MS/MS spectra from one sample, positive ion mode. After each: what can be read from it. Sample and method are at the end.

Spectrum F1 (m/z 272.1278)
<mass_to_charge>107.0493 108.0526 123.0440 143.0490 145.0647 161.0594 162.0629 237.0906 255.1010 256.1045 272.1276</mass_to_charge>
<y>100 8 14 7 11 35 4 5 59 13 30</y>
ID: [M+H]+ of Higenamine (C16H17NO3); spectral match. c12cc(O)c(O)cc1C(Cc1ccc(O)cc1)NCC2. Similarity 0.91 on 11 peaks. tR 1.4 min.
Fragment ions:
- 107.0493 = C7H7O+ hydroxybenzyl
- 123.0440 = C7H7O2+
- 143.0490 = C10H7O+
- 145.0647 = C10H9O+
- 161.0594 = C10H9O2+
- 237.0906 = C16H13O2+ (H2O + NH3 lost)
- 255.1010 = C16H15O3+ (NH3 lost)
- 272.1276 = precursor

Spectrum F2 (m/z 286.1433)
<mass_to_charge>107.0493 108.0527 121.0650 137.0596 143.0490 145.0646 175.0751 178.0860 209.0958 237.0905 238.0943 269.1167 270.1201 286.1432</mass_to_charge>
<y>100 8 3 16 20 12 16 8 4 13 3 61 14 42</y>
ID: Neutral formula C17H19NO3 ([M+H]+); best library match Coclaurine, SMILES COc1cc2c(cc1O)C(Cc1ccc(O)cc1)NCC2. tR 1.4 min.
Fragment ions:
- 107.0493 = C7H7O+ hydroxybenzyl
- 121.0650 = C8H9O+
- 137.0596 = C8H9O2+
- 143.0490 = C10H7O+
- 145.0646 = C10H9O+
- 175.0751 = C11H11O2+
- 178.0860 = C10H12NO2+ (*C1NCCc2cc(OC)c(O)cc21)
- 209.0958 = C15H13O+ (C2H7NO2 lost)
- 237.0905 = C16H13O2+ (CH7NO lost)
- 269.1167 = C17H17O3+ (NH3 lost)
- 286.1432 = precursor

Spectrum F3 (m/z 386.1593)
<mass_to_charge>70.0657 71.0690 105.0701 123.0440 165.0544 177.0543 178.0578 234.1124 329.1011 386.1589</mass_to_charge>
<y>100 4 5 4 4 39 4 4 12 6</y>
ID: The ion is best explained as C21H24NO6+. tR 1.5 min.
Fragment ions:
- 70.0657 = C4H8N+
- 105.0701 = C8H9+
- 165.0544 = C9H9O3+
- 177.0543 = C10H9O3+
- 234.1124 = C13H16NO3+
- 386.1589 = precursor

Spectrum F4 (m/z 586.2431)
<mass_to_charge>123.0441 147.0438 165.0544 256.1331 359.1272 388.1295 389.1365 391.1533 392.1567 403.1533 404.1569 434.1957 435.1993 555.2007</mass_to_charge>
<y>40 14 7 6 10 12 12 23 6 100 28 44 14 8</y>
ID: Ion C34H36NO8+, likely [M+H]+ of C34H35NO8; structure open. Confidence 0.95. tR 1.5 min.
Fragment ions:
- 123.0441 = C7H7O2+
- 147.0438 = C9H7O2+
- 165.0544 = C9H9O3+
- 256.1331 = C16H18NO2+
- 359.1272 = C23H19O4+
- 391.1533 = C24H23O5+
- 403.1533 = C25H23O5+
- 434.1957 = C26H28NO5+
- 555.2007 = C33H31O8+ (CH5N lost)

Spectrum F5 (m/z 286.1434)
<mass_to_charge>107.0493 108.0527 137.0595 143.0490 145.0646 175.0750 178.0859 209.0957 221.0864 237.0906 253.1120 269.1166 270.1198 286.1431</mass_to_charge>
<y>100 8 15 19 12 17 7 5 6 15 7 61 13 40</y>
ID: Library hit: Coclaurine; C17H19NO3; [M+H]+; COc1cc2c(cc1O)C(Cc1ccc(O)cc1)NCC2. Stereochemistry is not determined. tR 1.6 min.
Fragment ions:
- 107.0493 = C7H7O+ hydroxybenzyl
- 137.0595 = C8H9O2+
- 143.0490 = C10H7O+
- 145.0646 = C10H9O+
- 175.0750 = C11H11O2+
- 178.0859 = C10H12NO2+ (*C1NCCc2cc(OC)c(O)cc21)
- 209.0957 = C15H13O+ (C2H7NO2 lost)
- 237.0906 = C16H13O2+ (CH7NO lost)
- 269.1166 = C17H17O3+ (NH3 lost)
- 286.1431 = precursor

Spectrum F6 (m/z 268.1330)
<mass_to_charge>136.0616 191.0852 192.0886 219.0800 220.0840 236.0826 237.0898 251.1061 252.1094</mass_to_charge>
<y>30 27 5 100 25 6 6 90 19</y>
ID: Putatively 1-methoxy-5,6,6a,7-tetrahydro-4H-dibenzo[de,g]quinolin-2-ol (C17H17NO2, [M+H]+): COc1c(O)cc2c3c1-c1ccccc1CC3NCC2. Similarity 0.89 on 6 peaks. tR 1.6 min.
Fragment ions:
- 191.0852 = C15H11+ (C2H7NO2 lost)
- 219.0800 = C16H11O+ (CH7NO lost)
- 251.1061 = C17H15O2+ (NH3 lost)

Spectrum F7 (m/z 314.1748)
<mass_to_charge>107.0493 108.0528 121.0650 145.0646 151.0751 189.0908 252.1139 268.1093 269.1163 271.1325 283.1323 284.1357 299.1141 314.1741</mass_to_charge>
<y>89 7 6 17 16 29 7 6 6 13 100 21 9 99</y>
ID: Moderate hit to Armepavine, COc1cc2c(cc1OC)C(Cc1ccc(O)cc1)N(C)CC2; C19H23NO3 as [M+H]+. The formula is firmer than the structure. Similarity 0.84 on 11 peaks. tR 1.8 min.
Fragment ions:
- 107.0493 = C7H7O+
- 121.0650 = C8H9O+
- 145.0646 = C10H9O+
- 151.0751 = C9H11O2+
- 189.0908 = C12H13O2+
- 271.1325 = C17H19O3+ (C2H5N lost)
- 283.1323 = C18H19O3+ (CH5N lost)
- 314.1741 = precursor

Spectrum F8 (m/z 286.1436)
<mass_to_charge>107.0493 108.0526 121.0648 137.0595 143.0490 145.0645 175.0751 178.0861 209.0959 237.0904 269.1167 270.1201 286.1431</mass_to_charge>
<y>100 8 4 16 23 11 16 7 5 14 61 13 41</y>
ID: Putatively Coclaurine (C17H19NO3, [M+H]+): COc1cc2c(cc1O)C(Cc1ccc(O)cc1)NCC2. tR 1.8 min.
Fragment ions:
- 107.0493 = C7H7O+ hydroxybenzyl
- 121.0648 = C8H9O+
- 137.0595 = C8H9O2+
- 143.0490 = C10H7O+
- 145.0645 = C10H9O+
- 175.0751 = C11H11O2+
- 178.0861 = C10H12NO2+ (*C1NCCc2cc(OC)c(O)cc21)
- 209.0959 = C15H13O+ (C2H7NO2 lost)
- 237.0904 = C16H13O2+ (CH7NO lost)
- 269.1167 = C17H17O3+ (NH3 lost)
- 286.1431 = precursor

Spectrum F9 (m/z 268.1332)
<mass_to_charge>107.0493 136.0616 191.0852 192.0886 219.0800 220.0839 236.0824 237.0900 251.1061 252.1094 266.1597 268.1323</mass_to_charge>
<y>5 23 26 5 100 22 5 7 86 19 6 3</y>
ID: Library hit: 1-methoxy-5,6,6a,7-tetrahydro-4H-dibenzo[de,g]quinolin-2-ol; C17H17NO2; [M+H]+; COc1c(O)cc2c3c1-c1ccccc1CC3NCC2. Belongs to Alkaloids and derivatives > Aporphines. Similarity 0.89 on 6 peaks. tR 1.8 min.
Fragment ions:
- 191.0852 = C15H11+ (C2H7NO2 lost)
- 219.0800 = C16H11O+ (CH7NO lost)
- 251.1061 = C17H15O2+ (NH3 lost)
- 268.1323 = precursor

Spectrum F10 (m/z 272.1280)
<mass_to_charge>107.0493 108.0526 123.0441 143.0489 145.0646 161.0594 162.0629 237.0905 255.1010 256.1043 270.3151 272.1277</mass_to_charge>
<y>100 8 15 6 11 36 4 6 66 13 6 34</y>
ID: [M+H]+, C16H17NO3, Oc1ccc(CC2NCCc3cc(O)c(O)cc32)cc1, Higenamine [level 2]. Belongs to Organoheterocyclic compounds / Isoquinolines and derivatives. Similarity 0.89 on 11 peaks. tR 1.8 min.
Fragment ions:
- 107.0493 = C7H7O+ hydroxybenzyl
- 123.0441 = C7H7O2+
- 143.0489 = C10H7O+
- 145.0646 = C10H9O+
- 161.0594 = C10H9O2+
- 237.0905 = C16H13O2+ (H2O + NH3 lost)
- 255.1010 = C16H15O3+ (NH3 lost)
- 272.1277 = precursor

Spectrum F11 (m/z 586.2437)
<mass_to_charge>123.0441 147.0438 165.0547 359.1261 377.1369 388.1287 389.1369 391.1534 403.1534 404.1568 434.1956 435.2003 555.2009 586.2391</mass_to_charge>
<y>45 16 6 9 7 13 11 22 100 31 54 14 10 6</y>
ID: Ion C34H36NO8+, likely [M+H]+ of C34H35NO8; structure open. Confidence 0.95. tR 1.8 min.
Fragment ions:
- 123.0441 = C7H7O2+
- 147.0438 = C9H7O2+
- 165.0547 = C9H9O3+
- 391.1534 = C24H23O5+
- 403.1534 = C25H23O5+
- 434.1956 = C26H28NO5+
- 555.2009 = C33H31O8+ (CH5N lost)
- 586.2391 = precursor

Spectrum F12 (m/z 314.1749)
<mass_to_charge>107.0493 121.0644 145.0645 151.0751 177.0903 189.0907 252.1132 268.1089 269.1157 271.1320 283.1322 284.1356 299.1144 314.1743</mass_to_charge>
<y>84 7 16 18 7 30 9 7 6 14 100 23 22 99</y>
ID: Composition C19H24NO3+; not identified further. Likely class: Isoquinolines and derivatives. Confidence 1.00. tR 1.9 min.
Fragment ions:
- 107.0493 = C7H7O+
- 121.0644 = C8H9O+
- 145.0645 = C10H9O+
- 151.0751 = C9H11O2+
- 177.0903 = C11H13O2+
- 189.0907 = C12H13O2+
- 283.1322 = C18H19O3+ (CH5N lost)
- 314.1743 = precursor

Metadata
Organism: Nelumbo nucifera
Acquired on: Q Exactive
Study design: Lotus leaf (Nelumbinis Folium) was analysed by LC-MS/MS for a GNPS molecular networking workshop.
Material: leaf
Method: Q Exactive
Project: Workshop molecular network
